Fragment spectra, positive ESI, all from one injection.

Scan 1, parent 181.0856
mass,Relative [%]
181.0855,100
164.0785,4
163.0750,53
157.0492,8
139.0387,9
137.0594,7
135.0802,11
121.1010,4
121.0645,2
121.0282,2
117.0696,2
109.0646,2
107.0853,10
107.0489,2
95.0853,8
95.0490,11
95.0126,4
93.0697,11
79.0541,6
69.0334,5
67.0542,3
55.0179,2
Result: Ion formula C10H13O3+; adduct and structure open. Elutes at 176 s.
Peak formulas, by exact mass: m/z 181.0855 C10H13O3+ precursor; m/z 163.0750 C10H11O2+; m/z 139.0387 C7H7O3+; m/z 137.0594 C8H9O2+; m/z 135.0802 C9H11O+; m/z 121.0645 C8H9O+; m/z 107.0853 C8H11+; m/z 107.0489 C7H7O+; m/z 95.0853 C7H11+; m/z 95.0490 C6H7O+; m/z 95.0126 C5H3O2+; m/z 93.0697 C7H9+; m/z 79.0541 C6H7+; m/z 69.0334 C4H5O+; m/z 67.0542 C5H7+

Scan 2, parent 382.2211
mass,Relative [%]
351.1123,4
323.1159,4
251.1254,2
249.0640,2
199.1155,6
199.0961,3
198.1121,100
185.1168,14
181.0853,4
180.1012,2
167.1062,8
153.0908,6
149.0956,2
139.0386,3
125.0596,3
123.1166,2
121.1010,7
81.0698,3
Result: Ion formula C20H32NO6+; adduct and structure open. Elutes at 182 s.
Peak formulas, by exact mass: m/z 198.1121 C10H16NO3+; m/z 185.1168 C10H17O3+; m/z 167.1062 C10H15O2+; m/z 153.0908 C9H13O2+

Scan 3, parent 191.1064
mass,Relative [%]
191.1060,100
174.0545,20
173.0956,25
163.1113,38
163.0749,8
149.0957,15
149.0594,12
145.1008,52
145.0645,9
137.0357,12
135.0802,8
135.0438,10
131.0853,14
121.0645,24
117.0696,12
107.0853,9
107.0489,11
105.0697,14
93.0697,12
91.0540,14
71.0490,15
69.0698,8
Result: Ion formula C12H15O2+; adduct and structure open. Elutes at 181 s.
Peak formulas, by exact mass: m/z 191.1060 C12H15O2+ precursor; m/z 173.0956 C12H13O+; m/z 163.1113 C11H15O+; m/z 163.0749 C10H11O2+; m/z 149.0957 C10H13O+; m/z 149.0594 C9H9O2+; m/z 145.1008 C11H13+; m/z 145.0645 C10H9O+; m/z 135.0802 C9H11O+; m/z 135.0438 C8H7O2+; m/z 131.0853 C10H11+; m/z 121.0645 C8H9O+; m/z 117.0696 C9H9+; m/z 107.0853 C8H11+; m/z 107.0489 C7H7O+; m/z 105.0697 C8H9+; m/z 93.0697 C7H9+; m/z 91.0540 C7H7+; m/z 71.0490 C4H7O+; m/z 69.0698 C5H9+

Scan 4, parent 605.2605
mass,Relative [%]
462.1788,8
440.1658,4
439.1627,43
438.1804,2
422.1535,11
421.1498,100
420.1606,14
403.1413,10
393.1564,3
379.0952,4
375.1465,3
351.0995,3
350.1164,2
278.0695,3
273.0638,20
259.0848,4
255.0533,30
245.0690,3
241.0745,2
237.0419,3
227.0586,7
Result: No confident match or formula. Elutes at 180 s.

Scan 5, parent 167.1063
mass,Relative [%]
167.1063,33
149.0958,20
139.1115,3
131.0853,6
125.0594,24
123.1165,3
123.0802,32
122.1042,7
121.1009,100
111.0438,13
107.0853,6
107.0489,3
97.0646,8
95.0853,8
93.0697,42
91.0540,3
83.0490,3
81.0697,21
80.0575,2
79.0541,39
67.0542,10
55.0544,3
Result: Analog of FA 9:2; mass difference +12.0000, +C. So [M+H]+ of C10H14O2. The link is tentative. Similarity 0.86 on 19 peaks. Elutes at 181 s.
Peak formulas, by exact mass: m/z 167.1063 C10H15O2+ precursor; m/z 149.0958 C10H13O+; m/z 131.0853 C10H11+; m/z 125.0594 C7H9O2+; m/z 123.0802 C8H11O+; m/z 111.0438 C6H7O2+; m/z 107.0853 C8H11+; m/z 107.0489 C7H7O+; m/z 97.0646 C6H9O+; m/z 95.0853 C7H11+; m/z 93.0697 C7H9+; m/z 91.0540 C7H7+; m/z 83.0490 C5H7O+; m/z 81.0697 C6H9+; m/z 79.0541 C6H7+; m/z 67.0542 C5H7+; m/z 55.0544 C4H7+

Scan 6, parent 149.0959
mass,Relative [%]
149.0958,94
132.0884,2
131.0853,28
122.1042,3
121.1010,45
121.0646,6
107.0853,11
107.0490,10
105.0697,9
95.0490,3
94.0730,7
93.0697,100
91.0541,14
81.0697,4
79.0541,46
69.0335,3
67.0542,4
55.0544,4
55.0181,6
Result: Ion formula C10H13O+; adduct and structure open. Elutes at 180 s.
Peak formulas, by exact mass: m/z 149.0958 C10H13O+ precursor; m/z 131.0853 C10H11+; m/z 121.0646 C8H9O+; m/z 107.0853 C8H11+; m/z 107.0490 C7H7O+; m/z 105.0697 C8H9+; m/z 93.0697 C7H9+; m/z 91.0541 C7H7+; m/z 79.0541 C6H7+; m/z 67.0542 C5H7+; m/z 55.0181 C3H3O+

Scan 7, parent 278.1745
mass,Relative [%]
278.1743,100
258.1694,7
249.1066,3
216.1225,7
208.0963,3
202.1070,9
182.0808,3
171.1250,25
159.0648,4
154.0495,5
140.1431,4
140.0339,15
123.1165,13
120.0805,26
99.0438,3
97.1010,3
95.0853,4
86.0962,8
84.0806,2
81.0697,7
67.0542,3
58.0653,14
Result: Ion C16H24NO3+, likely [M+H]+ of C16H23NO3; structure open. Elutes at 179 s.
Peak formulas, by exact mass: m/z 278.1743 C16H24NO3+ precursor; m/z 208.0963 C11H14NO3+; m/z 182.0808 C9H12NO3+; m/z 154.0495 C7H8NO3+; m/z 140.1431 C9H18N+; m/z 140.0339 C6H6NO3+; m/z 123.1165 C9H15+; m/z 120.0805 C8H10N+; m/z 99.0438 C5H7O2+; m/z 97.1010 C7H13+; m/z 95.0853 C7H11+; m/z 86.0962 C5H12N+; m/z 84.0806 C5H10N+; m/z 81.0697 C6H9+; m/z 67.0542 C5H7+; m/z 58.0653 C3H8N+

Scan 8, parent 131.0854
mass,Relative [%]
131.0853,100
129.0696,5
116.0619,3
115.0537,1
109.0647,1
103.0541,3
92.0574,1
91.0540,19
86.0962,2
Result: Ion formula C10H11+; adduct and structure open. Class: Benzene and substituted derivatives. Elutes at 182 s.
Peak formulas, by exact mass: m/z 131.0853 C10H11+ precursor; m/z 116.0619 C9H8+•; m/z 103.0541 C8H7+; m/z 91.0540 C7H7+

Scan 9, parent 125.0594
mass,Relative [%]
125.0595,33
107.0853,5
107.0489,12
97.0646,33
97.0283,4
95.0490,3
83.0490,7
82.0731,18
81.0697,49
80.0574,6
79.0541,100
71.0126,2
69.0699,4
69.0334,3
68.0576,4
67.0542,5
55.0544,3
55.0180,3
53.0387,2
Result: Ion formula C7H9O2+; adduct and structure open. Elutes at 181 s.
Peak formulas, by exact mass: m/z 125.0595 C7H9O2+ precursor; m/z 107.0489 C7H7O+; m/z 97.0646 C6H9O+; m/z 83.0490 C5H7O+; m/z 81.0697 C6H9+; m/z 79.0541 C6H7+; m/z 69.0699 C5H9+; m/z 67.0542 C5H7+

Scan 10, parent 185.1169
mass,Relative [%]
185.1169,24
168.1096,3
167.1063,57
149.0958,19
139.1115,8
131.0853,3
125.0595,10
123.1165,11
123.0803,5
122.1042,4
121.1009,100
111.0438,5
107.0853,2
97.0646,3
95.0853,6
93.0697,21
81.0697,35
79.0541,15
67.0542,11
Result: Ion formula C10H17O3+; adduct and structure open. Elutes at 180 s.
Peak formulas, by exact mass: m/z 185.1169 C10H17O3+ precursor; m/z 167.1063 C10H15O2+; m/z 149.0958 C10H13O+; m/z 139.1115 C9H15O+; m/z 125.0595 C7H9O2+; m/z 123.1165 C9H15+; m/z 123.0803 C8H11O+; m/z 111.0438 C6H7O2+; m/z 95.0853 C7H11+; m/z 93.0697 C7H9+; m/z 81.0697 C6H9+; m/z 79.0541 C6H7+; m/z 67.0542 C5H7+

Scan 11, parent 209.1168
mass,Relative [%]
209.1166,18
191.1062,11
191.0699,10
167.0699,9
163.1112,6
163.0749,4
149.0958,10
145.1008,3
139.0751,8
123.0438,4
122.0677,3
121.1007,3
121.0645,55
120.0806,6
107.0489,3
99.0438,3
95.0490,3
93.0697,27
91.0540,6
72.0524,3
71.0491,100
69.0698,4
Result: Ion formula C12H17O3+; adduct and structure open. Elutes at 172 s.
Peak formulas, by exact mass: m/z 209.1166 C12H17O3+ precursor; m/z 191.1062 C12H15O2+; m/z 167.0699 C9H11O3+; m/z 163.1112 C11H15O+; m/z 163.0749 C10H11O2+; m/z 149.0958 C10H13O+; m/z 139.0751 C8H11O2+; m/z 123.0438 C7H7O2+; m/z 121.0645 C8H9O+; m/z 93.0697 C7H9+; m/z 91.0540 C7H7+; m/z 71.0491 C4H7O+

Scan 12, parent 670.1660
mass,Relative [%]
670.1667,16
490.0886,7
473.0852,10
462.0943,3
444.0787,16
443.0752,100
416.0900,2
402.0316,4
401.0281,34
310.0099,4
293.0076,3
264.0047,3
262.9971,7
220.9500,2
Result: Not annotated. Elutes at 179 s.

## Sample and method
Sample origin: Alternaria
Acquired on: Q Exactive
Study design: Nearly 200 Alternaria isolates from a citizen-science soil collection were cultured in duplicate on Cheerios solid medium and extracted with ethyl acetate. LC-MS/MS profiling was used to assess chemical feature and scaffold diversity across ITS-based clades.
Material: fungal culture extract
Method: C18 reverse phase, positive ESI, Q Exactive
Extract: ethyl acetate
Time: 3 weeks
Study: Chemical and Genetic Fungal Diversity
